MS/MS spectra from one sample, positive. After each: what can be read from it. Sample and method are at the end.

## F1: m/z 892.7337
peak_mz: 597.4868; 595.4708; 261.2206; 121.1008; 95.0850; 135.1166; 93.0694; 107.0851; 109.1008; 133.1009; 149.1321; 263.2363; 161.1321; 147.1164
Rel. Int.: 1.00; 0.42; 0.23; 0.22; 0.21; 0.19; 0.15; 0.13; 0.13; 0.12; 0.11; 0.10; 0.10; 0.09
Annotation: Level 3: TG 54:8 | C57H94O6 | [M+NH4]+. RT = 1546 s.
Peaks:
- 93.0694 C7H9+
- 95.0850 C7H11+
- 107.0851 C8H11+
- 109.1008 C8H13+
- 121.1008 C9H13+
- 133.1009 C10H13+
- 135.1166 C10H15+
- 147.1164 C11H15+
- 149.1321 C11H17+
- 161.1321 C12H17+
- 261.2206 C18H29O+
- 263.2363 C18H31O+
- 595.4708 C39H63O4+
- 597.4868 C39H65O4+

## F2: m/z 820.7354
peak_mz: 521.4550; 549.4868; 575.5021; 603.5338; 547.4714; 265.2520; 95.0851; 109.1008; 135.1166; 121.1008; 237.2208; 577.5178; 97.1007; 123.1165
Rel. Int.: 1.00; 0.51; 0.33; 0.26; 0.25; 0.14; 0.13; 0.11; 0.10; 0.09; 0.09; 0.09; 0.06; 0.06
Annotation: [M+NH4]+ of TG 48:2, C51H94O6 (rule-based lipid annotation). Sum composition; the individual chains are not resolved. RT = 1613 s.
Peaks:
- 95.0851 C7H11+
- 97.1007 C7H13+
- 109.1008 C8H13+
- 121.1008 C9H13+
- 123.1165 C9H15+
- 135.1166 C10H15+
- 237.2208 C16H29O+
- 265.2520 C18H33O+
- 521.4550 C33H61O4+
- 547.4714 C35H63O4+
- 549.4868 C35H65O4+
- 575.5021 C37H67O4+
- 577.5178 C37H69O4+
- 603.5338 C39H71O4+

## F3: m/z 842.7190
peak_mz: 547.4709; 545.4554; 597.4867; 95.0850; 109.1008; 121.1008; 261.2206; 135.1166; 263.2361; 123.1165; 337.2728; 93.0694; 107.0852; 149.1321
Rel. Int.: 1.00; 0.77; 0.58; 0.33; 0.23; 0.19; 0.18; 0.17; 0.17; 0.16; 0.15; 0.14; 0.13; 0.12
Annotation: Lipid: TG 50:5 (C53H92O6, [M+NH4]+). RT = 1570 s.
Peaks:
- 93.0694 C7H9+
- 95.0850 C7H11+
- 107.0852 C8H11+
- 109.1008 C8H13+
- 121.1008 C9H13+
- 123.1165 C9H15+
- 135.1166 C10H15+
- 149.1321 C11H17+
- 261.2206 C18H29O+
- 263.2361 C18H31O+
- 337.2728 C21H37O3+
- 545.4554 C35H61O4+
- 547.4709 C35H63O4+
- 597.4867 C39H65O4+

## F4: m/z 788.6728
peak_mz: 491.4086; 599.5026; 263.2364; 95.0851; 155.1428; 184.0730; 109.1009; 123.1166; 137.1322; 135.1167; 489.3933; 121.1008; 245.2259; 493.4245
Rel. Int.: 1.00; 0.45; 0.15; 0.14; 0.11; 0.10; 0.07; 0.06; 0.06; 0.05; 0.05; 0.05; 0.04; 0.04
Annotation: Level 3: TG 46:4 | C49H86O6 | [M+NH4]+. RT = 1518 s.
Peaks:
- 95.0851 C7H11+
- 109.1009 C8H13+
- 121.1008 C9H13+
- 123.1166 C9H15+
- 135.1167 C10H15+
- 137.1322 C10H17+
- 155.1428 C10H19O+
- 245.2259 C18H29+
- 263.2364 C18H31O+
- 489.3933 C31H53O4+
- 491.4086 C31H55O4+
- 493.4245 C31H57O4+
- 599.5026 C39H67O4+ (C10H23NO2 lost)

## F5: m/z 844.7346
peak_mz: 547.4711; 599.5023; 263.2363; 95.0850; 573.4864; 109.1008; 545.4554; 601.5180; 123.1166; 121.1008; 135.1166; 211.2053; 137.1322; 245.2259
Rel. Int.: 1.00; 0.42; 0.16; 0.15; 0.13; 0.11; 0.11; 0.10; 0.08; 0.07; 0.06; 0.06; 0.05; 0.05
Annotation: triacylglycerol; TG 50:4; C53H94O6; [M+NH4]+. RT = 1590 s.
Peaks:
- 95.0850 C7H11+
- 109.1008 C8H13+
- 121.1008 C9H13+
- 123.1166 C9H15+
- 135.1166 C10H15+
- 137.1322 C10H17+
- 211.2053 C14H27O+
- 245.2259 C18H29+
- 263.2363 C18H31O+
- 545.4554 C35H61O4+
- 547.4711 C35H63O4+
- 573.4864 C37H65O4+
- 599.5023 C39H67O4+
- 601.5180 C39H69O4+

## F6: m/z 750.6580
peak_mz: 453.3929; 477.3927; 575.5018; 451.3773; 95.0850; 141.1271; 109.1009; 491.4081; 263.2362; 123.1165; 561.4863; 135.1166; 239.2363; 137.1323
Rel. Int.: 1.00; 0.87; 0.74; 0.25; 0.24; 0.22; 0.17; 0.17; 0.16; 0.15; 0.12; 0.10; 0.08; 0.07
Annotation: triacylglycerol; TG 43:2; C46H84O6; [M+NH4]+. RT = 1533 s.
Peaks:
- 95.0850 C7H11+
- 109.1009 C8H13+
- 123.1165 C9H15+
- 135.1166 C10H15+
- 137.1323 C10H17+
- 141.1271 C9H17O+
- 239.2363 C16H31O+
- 263.2362 C18H31O+
- 451.3773 C28H51O4+
- 453.3929 C28H53O4+
- 477.3927 C30H53O4+
- 491.4081 C31H55O4+
- 561.4863 C36H65O4+ (C10H23NO2 lost)
- 575.5018 C37H67O4+ (C9H21NO2 lost)

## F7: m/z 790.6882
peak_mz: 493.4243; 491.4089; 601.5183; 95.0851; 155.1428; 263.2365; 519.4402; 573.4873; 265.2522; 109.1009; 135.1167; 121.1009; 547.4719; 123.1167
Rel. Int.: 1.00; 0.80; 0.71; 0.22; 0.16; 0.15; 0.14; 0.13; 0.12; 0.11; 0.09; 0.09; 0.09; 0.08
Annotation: Lipid: TG 46:3 (C49H88O6, [M+NH4]+). RT = 1550 s.
Peaks:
- 95.0851 C7H11+
- 109.1009 C8H13+
- 121.1009 C9H13+
- 123.1167 C9H15+
- 135.1167 C10H15+
- 155.1428 C10H19O+
- 263.2365 C18H31O+
- 265.2522 C18H33O+
- 491.4089 C31H55O4+
- 493.4243 C31H57O4+
- 519.4402 C33H59O4+
- 547.4719 C35H63O4+
- 573.4873 C37H65O4+
- 601.5183 C39H69O4+ (C10H23NO2 lost)

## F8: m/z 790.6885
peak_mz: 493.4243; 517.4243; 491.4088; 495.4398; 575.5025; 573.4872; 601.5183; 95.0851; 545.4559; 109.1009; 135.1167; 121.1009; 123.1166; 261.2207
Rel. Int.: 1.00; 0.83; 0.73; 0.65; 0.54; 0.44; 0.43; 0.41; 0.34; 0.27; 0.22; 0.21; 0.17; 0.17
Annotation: Lipid: TG 46:3 (C49H88O6, [M+NH4]+). Only the total of carbons and double bonds is known. RT = 1559 s.
Peaks:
- 95.0851 C7H11+
- 109.1009 C8H13+
- 121.1009 C9H13+
- 123.1166 C9H15+
- 135.1167 C10H15+
- 261.2207 C18H29O+
- 491.4088 C31H55O4+
- 493.4243 C31H57O4+
- 495.4398 C31H59O4+
- 517.4243 C33H57O4+
- 545.4559 C35H61O4+
- 573.4872 C37H65O4+
- 575.5025 C37H67O4+
- 601.5183 C39H69O4+ (C10H23NO2 lost)

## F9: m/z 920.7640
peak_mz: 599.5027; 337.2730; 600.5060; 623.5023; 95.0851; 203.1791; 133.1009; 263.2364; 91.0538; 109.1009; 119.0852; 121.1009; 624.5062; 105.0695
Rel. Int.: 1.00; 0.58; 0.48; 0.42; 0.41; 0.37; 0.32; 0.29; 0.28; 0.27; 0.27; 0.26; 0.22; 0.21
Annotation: [M+NH4]+ of TG 56:8, C59H98O6 (rule-based lipid annotation). Sum composition; the individual chains are not resolved. RT = 1587 s.
Peaks:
- 91.0538 C7H7+
- 95.0851 C7H11+
- 105.0695 C8H9+
- 109.1009 C8H13+
- 119.0852 C9H11+
- 121.1009 C9H13+
- 133.1009 C10H13+
- 203.1791 C15H23+
- 263.2364 C18H31O+
- 337.2730 C21H37O3+
- 599.5027 C39H67O4+
- 623.5023 C41H67O4+

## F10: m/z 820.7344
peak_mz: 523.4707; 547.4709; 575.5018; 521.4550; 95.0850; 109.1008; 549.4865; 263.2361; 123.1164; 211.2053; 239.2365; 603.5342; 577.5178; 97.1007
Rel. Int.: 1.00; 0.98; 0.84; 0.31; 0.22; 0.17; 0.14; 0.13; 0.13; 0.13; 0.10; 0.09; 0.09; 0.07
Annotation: [M+NH4]+ of TG 48:2, C51H94O6 (rule-based lipid annotation). Sum composition; the individual chains are not resolved. RT = 1621 s.
Peaks:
- 95.0850 C7H11+
- 97.1007 C7H13+
- 109.1008 C8H13+
- 123.1164 C9H15+
- 211.2053 C14H27O+
- 239.2365 C16H31O+
- 263.2361 C18H31O+
- 521.4550 C33H61O4+
- 523.4707 C33H63O4+
- 547.4709 C35H63O4+
- 549.4865 C35H65O4+
- 575.5018 C37H67O4+
- 577.5178 C37H69O4+
- 603.5342 C39H71O4+

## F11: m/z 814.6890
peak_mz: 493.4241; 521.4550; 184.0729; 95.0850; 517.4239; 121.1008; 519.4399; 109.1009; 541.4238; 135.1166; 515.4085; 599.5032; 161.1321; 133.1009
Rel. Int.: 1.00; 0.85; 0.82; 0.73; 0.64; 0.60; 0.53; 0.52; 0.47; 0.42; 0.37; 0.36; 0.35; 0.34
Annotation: [M+NH4]+ of TG 48:5, C51H88O6 (rule-based lipid annotation). Sum composition; the individual chains are not resolved. RT = 1540 s.
Peaks:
- 95.0850 C7H11+
- 109.1009 C8H13+
- 121.1008 C9H13+
- 133.1009 C10H13+
- 135.1166 C10H15+
- 161.1321 C12H17+
- 493.4241 C31H57O4+
- 515.4085 C33H55O4+
- 517.4239 C33H57O4+
- 519.4399 C33H59O4+
- 521.4550 C33H61O4+
- 541.4238 C35H57O4+
- 599.5032 C39H67O4+

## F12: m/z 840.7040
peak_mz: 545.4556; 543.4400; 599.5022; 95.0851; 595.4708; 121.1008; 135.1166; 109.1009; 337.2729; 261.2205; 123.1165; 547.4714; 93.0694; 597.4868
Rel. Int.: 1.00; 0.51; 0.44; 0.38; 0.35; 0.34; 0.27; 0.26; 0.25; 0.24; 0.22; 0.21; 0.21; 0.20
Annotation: triacylglycerol; TG 50:6; C53H90O6; [M+NH4]+. RT = 1540 s.
Peaks:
- 93.0694 C7H9+
- 95.0851 C7H11+
- 109.1009 C8H13+
- 121.1008 C9H13+
- 123.1165 C9H15+
- 135.1166 C10H15+
- 261.2205 C18H29O+
- 337.2729 C21H37O3+
- 543.4400 C35H59O4+
- 545.4556 C35H61O4+
- 547.4714 C35H63O4+
- 595.4708 C39H63O4+
- 597.4868 C39H65O4+
- 599.5022 C39H67O4+

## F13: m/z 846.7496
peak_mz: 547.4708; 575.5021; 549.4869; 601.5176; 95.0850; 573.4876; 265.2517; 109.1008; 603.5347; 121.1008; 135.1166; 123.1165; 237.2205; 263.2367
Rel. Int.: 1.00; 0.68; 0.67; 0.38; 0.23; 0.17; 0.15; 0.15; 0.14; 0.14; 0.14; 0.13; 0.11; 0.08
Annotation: [M+NH4]+ of TG 50:3, C53H96O6 (rule-based lipid annotation). Only the total of carbons and double bonds is known. RT = 1616 s.
Peaks:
- 95.0850 C7H11+
- 109.1008 C8H13+
- 121.1008 C9H13+
- 123.1165 C9H15+
- 135.1166 C10H15+
- 237.2205 C16H29O+
- 263.2367 C18H31O+
- 265.2517 C18H33O+
- 547.4708 C35H63O4+
- 549.4869 C35H65O4+
- 573.4876 C37H65O4+
- 575.5021 C37H67O4+
- 601.5176 C39H69O4+
- 603.5347 C39H71O4+

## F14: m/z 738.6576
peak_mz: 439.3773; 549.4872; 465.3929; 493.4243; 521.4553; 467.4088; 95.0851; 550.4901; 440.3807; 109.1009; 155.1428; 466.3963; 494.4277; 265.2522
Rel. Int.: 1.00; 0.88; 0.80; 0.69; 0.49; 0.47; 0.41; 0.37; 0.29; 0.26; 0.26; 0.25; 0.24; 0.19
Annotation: Level 3: TG 42:1 | C45H84O6 | [M+NH4]+. Sum composition; the individual chains are not resolved. RT = 1544 s.
Peaks:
- 95.0851 C7H11+
- 109.1009 C8H13+
- 155.1428 C10H19O+
- 265.2522 C18H33O+
- 439.3773 C27H51O4+
- 465.3929 C29H53O4+
- 467.4088 C29H55O4+
- 493.4243 C31H57O4+
- 521.4553 C33H61O4+
- 549.4872 C35H65O4+ (C10H23NO2 lost)

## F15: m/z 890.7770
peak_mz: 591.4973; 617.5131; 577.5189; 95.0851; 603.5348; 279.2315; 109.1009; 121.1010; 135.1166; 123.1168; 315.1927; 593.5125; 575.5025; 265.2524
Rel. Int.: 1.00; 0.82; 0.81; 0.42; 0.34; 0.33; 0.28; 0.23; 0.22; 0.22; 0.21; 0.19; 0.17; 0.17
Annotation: Best ion formula, uncertain: C55H104NO7+. RT = 1543 s.
Peaks:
- 95.0851 C7H11+
- 109.1009 C8H13+
- 121.1010 C9H13+
- 123.1168 C9H15+
- 135.1166 C10H15+
- 265.2524 C18H33O+
- 279.2315 C18H31O2+
- 575.5025 C37H67O4+
- 577.5189 C37H69O4+
- 591.4973 C37H67O5+
- 593.5125 C37H69O5+
- 603.5348 C39H71O4+
- 617.5131 C39H69O5+

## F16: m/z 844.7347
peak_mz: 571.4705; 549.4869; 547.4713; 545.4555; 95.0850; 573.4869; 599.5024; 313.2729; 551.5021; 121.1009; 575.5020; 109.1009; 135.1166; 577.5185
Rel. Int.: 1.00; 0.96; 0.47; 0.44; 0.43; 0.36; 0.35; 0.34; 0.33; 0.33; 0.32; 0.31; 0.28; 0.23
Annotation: triacylglycerol; TG 50:4; C53H94O6; [M+NH4]+. RT = 1606 s.
Peaks:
- 95.0850 C7H11+
- 109.1009 C8H13+
- 121.1009 C9H13+
- 135.1166 C10H15+
- 313.2729 C19H37O3+
- 545.4555 C35H61O4+
- 547.4713 C35H63O4+
- 549.4869 C35H65O4+
- 551.5021 C35H67O4+
- 571.4705 C37H63O4+
- 573.4869 C37H65O4+
- 575.5020 C37H67O4+
- 577.5185 C37H69O4+
- 599.5024 C39H67O4+

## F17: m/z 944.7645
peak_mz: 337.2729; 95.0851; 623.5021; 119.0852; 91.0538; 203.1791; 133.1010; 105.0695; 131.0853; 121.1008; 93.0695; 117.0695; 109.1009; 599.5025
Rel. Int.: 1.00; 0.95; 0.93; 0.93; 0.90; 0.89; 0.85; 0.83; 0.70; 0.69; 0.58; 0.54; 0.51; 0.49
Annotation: [M+NH4]+ of TG 58:10, C61H98O6 (rule-based lipid annotation). Only the total of carbons and double bonds is known. RT = 1582 s.
Peaks:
- 91.0538 C7H7+
- 93.0695 C7H9+
- 95.0851 C7H11+
- 105.0695 C8H9+
- 109.1009 C8H13+
- 117.0695 C9H9+
- 119.0852 C9H11+
- 121.1008 C9H13+
- 131.0853 C10H11+
- 133.1010 C10H13+
- 203.1791 C15H23+
- 337.2729 C21H37O3+
- 599.5025 C39H67O4+
- 623.5021 C41H67O4+

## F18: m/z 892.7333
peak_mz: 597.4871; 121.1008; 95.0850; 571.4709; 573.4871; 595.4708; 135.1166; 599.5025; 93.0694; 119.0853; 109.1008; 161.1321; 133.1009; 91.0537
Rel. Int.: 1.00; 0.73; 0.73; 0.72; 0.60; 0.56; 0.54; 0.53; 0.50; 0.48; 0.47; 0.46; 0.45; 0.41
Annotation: triacylglycerol; TG 54:8; C57H94O6; [M+NH4]+. Only the total of carbons and double bonds is known. RT = 1558 s.
Peaks:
- 91.0537 C7H7+
- 93.0694 C7H9+
- 95.0850 C7H11+
- 109.1008 C8H13+
- 119.0853 C9H11+
- 121.1008 C9H13+
- 133.1009 C10H13+
- 135.1166 C10H15+
- 161.1321 C12H17+
- 571.4709 C37H63O4+
- 573.4871 C37H65O4+
- 595.4708 C39H63O4+
- 597.4871 C39H65O4+
- 599.5025 C39H67O4+

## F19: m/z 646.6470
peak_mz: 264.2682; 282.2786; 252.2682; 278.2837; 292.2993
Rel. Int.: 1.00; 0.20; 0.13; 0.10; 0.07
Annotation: ceramide; Cer 18:1;O2/25:0; C43H85NO3; [M+H-H2O]+. RT = 1532 s.
Peaks:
- 252.2682 C17H34N+
- 264.2682 C18H34N+
- 278.2837 C19H36N+
- 282.2786 C18H36NO+
- 292.2993 C20H38N+

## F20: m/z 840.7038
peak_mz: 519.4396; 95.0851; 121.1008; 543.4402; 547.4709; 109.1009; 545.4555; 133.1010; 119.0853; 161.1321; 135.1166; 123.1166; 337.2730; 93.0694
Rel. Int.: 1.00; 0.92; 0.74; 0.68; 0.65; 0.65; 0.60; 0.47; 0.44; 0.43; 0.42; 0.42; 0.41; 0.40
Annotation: Level 3: TG 50:6 | C53H90O6 | [M+NH4]+. RT = 1548 s.
Peaks:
- 93.0694 C7H9+
- 95.0851 C7H11+
- 109.1009 C8H13+
- 119.0853 C9H11+
- 121.1008 C9H13+
- 123.1166 C9H15+
- 133.1010 C10H13+
- 135.1166 C10H15+
- 161.1321 C12H17+
- 337.2730 C21H37O3+
- 519.4396 C33H59O4+
- 543.4402 C35H59O4+
- 545.4555 C35H61O4+
- 547.4709 C35H63O4+

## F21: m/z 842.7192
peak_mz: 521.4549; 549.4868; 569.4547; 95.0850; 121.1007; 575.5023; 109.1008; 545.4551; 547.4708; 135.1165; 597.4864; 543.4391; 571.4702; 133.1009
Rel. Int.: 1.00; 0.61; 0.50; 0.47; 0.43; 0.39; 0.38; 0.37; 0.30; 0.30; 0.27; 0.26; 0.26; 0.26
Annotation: triacylglycerol; TG 50:5; C53H92O6; [M+NH4]+. RT = 1579 s.
Peaks:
- 95.0850 C7H11+
- 109.1008 C8H13+
- 121.1007 C9H13+
- 133.1009 C10H13+
- 135.1165 C10H15+
- 521.4549 C33H61O4+
- 543.4391 C35H59O4+
- 545.4551 C35H61O4+
- 547.4708 C35H63O4+
- 549.4868 C35H65O4+
- 569.4547 C37H61O4+
- 571.4702 C37H63O4+
- 575.5023 C37H67O4+
- 597.4864 C39H65O4+

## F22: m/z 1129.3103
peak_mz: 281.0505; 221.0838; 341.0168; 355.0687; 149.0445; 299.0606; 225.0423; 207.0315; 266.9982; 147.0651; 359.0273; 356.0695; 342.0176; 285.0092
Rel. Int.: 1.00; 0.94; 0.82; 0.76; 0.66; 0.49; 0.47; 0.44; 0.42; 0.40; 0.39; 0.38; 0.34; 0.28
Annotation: Not annotated. RT = 1523 s

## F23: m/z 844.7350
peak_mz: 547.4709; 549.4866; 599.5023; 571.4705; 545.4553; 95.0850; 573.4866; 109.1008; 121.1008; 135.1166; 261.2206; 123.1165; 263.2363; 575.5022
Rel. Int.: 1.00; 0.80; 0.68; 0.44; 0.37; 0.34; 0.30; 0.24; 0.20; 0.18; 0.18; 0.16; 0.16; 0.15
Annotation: [M+NH4]+ of TG 50:4, C53H94O6 (rule-based lipid annotation). RT = 1598 s.
Peaks:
- 95.0850 C7H11+
- 109.1008 C8H13+
- 121.1008 C9H13+
- 123.1165 C9H15+
- 135.1166 C10H15+
- 261.2206 C18H29O+
- 263.2363 C18H31O+
- 545.4553 C35H61O4+
- 547.4709 C35H63O4+
- 549.4866 C35H65O4+
- 571.4705 C37H63O4+
- 573.4866 C37H65O4+
- 575.5022 C37H67O4+
- 599.5023 C39H67O4+

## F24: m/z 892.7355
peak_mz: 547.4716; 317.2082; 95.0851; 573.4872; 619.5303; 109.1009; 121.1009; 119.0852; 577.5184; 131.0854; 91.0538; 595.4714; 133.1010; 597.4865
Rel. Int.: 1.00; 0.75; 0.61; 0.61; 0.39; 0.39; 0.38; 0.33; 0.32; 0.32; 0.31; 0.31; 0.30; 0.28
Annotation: Composition C57H98NO6+; not identified further. Class: Glycerolipids. (p = 1.00). RT = 1568 s.
Peaks:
- 91.0538 C7H7+
- 95.0851 C7H11+
- 109.1009 C8H13+
- 119.0852 C9H11+
- 121.1009 C9H13+
- 131.0854 C10H11+
- 133.1010 C10H13+
- 547.4716 C35H63O4+
- 573.4872 C37H65O4+
- 577.5184 C37H69O4+
- 595.4714 C39H63O4+
- 597.4865 C39H65O4+

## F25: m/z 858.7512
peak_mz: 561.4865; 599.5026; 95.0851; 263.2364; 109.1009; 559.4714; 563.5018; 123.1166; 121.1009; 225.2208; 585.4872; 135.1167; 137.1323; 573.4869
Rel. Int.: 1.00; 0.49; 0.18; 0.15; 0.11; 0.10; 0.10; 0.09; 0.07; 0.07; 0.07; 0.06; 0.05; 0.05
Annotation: triacylglycerol; TG 51:4; C54H96O6; [M+NH4]+. Only the total of carbons and double bonds is known. RT = 1609 s.
Peaks:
- 95.0851 C7H11+
- 109.1009 C8H13+
- 121.1009 C9H13+
- 123.1166 C9H15+
- 135.1167 C10H15+
- 137.1323 C10H17+
- 225.2208 C15H29O+
- 263.2364 C18H31O+
- 559.4714 C36H63O4+
- 561.4865 C36H65O4+
- 563.5018 C36H67O4+
- 573.4869 C37H65O4+
- 585.4872 C38H65O4+
- 599.5026 C39H67O4+

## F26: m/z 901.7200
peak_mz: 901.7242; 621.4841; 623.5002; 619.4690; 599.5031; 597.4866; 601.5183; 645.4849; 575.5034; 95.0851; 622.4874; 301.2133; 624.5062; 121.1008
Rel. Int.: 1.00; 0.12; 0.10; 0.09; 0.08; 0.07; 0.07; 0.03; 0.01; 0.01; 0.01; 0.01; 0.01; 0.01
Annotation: Likely formula C57H98O6 ([M+Na]+, ion C57H98NaO6+). Class: Glycerolipids. (p = 0.98). RT = 1607 s.
Peaks:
- 95.0851 C7H11+
- 121.1008 C9H13+
- 301.2133 C18H30NaO2+
- 575.5034 C37H67O4+
- 597.4866 C39H65O4+
- 599.5031 C39H67O4+
- 601.5183 C39H69O4+
- 645.4849 C41H66NaO4+
- 901.7242 C57H98NaO6+ precursor

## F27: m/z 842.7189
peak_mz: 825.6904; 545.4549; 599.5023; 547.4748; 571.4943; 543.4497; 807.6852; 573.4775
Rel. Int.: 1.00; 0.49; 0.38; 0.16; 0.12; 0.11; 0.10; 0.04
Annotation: triacylglycerol; TG 50:5; C53H92O6; [M+NH4]+. RT = 1560 s.
Peaks:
- 545.4549 C35H61O4+
- 571.4943 C37H65NO3+•
- 599.5023 C39H67O4+
- 807.6852 C53H91O5+ (H2O + NH3 lost)

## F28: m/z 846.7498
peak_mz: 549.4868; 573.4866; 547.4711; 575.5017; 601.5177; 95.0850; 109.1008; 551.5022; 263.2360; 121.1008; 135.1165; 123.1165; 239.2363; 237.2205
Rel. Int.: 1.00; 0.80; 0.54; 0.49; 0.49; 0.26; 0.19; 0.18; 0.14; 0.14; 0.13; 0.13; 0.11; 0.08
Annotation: [M+NH4]+ of TG 50:3, C53H96O6 (rule-based lipid annotation). RT = 1625 s.
Peaks:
- 95.0850 C7H11+
- 109.1008 C8H13+
- 121.1008 C9H13+
- 123.1165 C9H15+
- 135.1165 C10H15+
- 237.2205 C16H29O+
- 239.2363 C16H31O+
- 263.2360 C18H31O+
- 547.4711 C35H63O4+
- 549.4868 C35H65O4+
- 551.5022 C35H67O4+
- 573.4866 C37H65O4+
- 575.5017 C37H67O4+
- 601.5177 C39H69O4+

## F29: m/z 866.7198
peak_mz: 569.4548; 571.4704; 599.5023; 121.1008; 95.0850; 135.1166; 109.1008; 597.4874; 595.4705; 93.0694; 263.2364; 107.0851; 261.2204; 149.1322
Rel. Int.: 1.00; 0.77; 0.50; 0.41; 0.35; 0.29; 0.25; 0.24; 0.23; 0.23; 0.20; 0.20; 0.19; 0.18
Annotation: Lipid: TG 52:7 (C55H92O6, [M+NH4]+). Sum composition; the individual chains are not resolved. RT = 1541 s.
Peaks:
- 93.0694 C7H9+
- 95.0850 C7H11+
- 107.0851 C8H11+
- 109.1008 C8H13+
- 121.1008 C9H13+
- 135.1166 C10H15+
- 149.1322 C11H17+
- 261.2204 C18H29O+
- 263.2364 C18H31O+
- 569.4548 C37H61O4+
- 571.4704 C37H63O4+
- 595.4705 C39H63O4+
- 597.4874 C39H65O4+
- 599.5023 C39H67O4+

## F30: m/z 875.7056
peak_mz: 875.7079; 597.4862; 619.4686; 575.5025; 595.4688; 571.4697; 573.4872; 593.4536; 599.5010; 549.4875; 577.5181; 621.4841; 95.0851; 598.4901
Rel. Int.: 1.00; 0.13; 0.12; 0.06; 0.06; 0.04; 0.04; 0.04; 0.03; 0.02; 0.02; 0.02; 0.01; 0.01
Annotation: Likely formula C55H96O6 ([M+Na]+, ion C55H96NaO6+). Class: Glycerolipids. (p = 0.95). RT = 1610 s.
Peaks:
- 95.0851 C7H11+
- 549.4875 C35H65O4+
- 573.4872 C37H65O4+
- 575.5025 C37H67O4+
- 577.5181 C37H69O4+
- 619.4686 C39H64NaO4+
- 875.7079 C55H96NaO6+ precursor

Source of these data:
Species: Homo sapiens
Mass spectrometer: LTQ Velos ETD
Method: LC-MS/MS lipidomics positive mode
Clinical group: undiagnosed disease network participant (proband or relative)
Material: blood plasma
Title: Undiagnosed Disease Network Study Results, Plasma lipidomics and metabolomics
